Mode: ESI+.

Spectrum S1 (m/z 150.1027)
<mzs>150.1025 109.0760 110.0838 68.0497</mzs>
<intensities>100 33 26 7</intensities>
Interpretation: The ion is C8H12N3+. Estimated probability 1.00. Retention time: 5.2 min.
Peak assignments: m/z 68.0497 C4H6N+ | m/z 109.0760 C6H9N2+ | m/z 150.1025 precursor

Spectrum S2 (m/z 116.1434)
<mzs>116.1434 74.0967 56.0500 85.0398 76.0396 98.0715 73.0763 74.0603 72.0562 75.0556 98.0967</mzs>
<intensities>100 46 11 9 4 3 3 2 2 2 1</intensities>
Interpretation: C7H18N+; most likely C7H17N as [M+H]+. No structure assigned. Likely class: Organonitrogen compounds. Estimated probability 0.96. Retention time: 5.8 min.
Peak assignments: m/z 74.0967 C4H12N+ | m/z 116.1434 precursor

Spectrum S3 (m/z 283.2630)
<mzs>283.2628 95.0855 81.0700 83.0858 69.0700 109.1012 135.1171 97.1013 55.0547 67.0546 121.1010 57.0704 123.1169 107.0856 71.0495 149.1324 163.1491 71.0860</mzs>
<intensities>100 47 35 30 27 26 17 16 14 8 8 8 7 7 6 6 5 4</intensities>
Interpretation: C18H35O2+; most likely C18H34O2 as [M+H]+. No structure assigned. Estimated probability 0.81. Retention time: 10.7 min.
Peak assignments: m/z 55.0547 C4H7+ | m/z 57.0704 C4H9+ | m/z 67.0546 C5H7+ | m/z 69.0700 C5H9+ | m/z 71.0495 C4H7O+ | m/z 71.0860 C5H11+ | m/z 81.0700 C6H9+ | m/z 83.0858 C6H11+ | m/z 95.0855 C7H11+ | m/z 97.1013 C7H13+ | m/z 107.0856 C8H11+ | m/z 109.1012 C8H13+ | m/z 121.1010 C9H13+ | m/z 123.1169 C9H15+ | m/z 135.1171 C10H15+ | m/z 149.1324 C11H17+ | m/z 283.2628 precursor

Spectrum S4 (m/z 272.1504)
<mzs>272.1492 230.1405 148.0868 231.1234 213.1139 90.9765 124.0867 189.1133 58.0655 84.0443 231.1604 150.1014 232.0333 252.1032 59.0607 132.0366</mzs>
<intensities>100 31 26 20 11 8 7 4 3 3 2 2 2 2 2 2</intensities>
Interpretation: The ion is C14H18N5O+. Another ion of the same compound would help confirm this. Estimated probability 0.95. Retention time: 13.8 min.
Peak assignments: m/z 58.0655 C3H8N+ | m/z 59.0607 C2H7N2+ | m/z 84.0443 C4H6NO+ | m/z 124.0867 C6H10N3+ | m/z 148.0868 C8H10N3+ | m/z 189.1133 C10H13N4+ | m/z 213.1139 C12H13N4+ | m/z 230.1405 C12H16N5+ | m/z 231.1234 C12H15N4O+ | m/z 272.1492 precursor

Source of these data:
Mass spectrometer: Q Exactive
Run type: blank
Method: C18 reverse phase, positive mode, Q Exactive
Title: ONR Primary - Stool
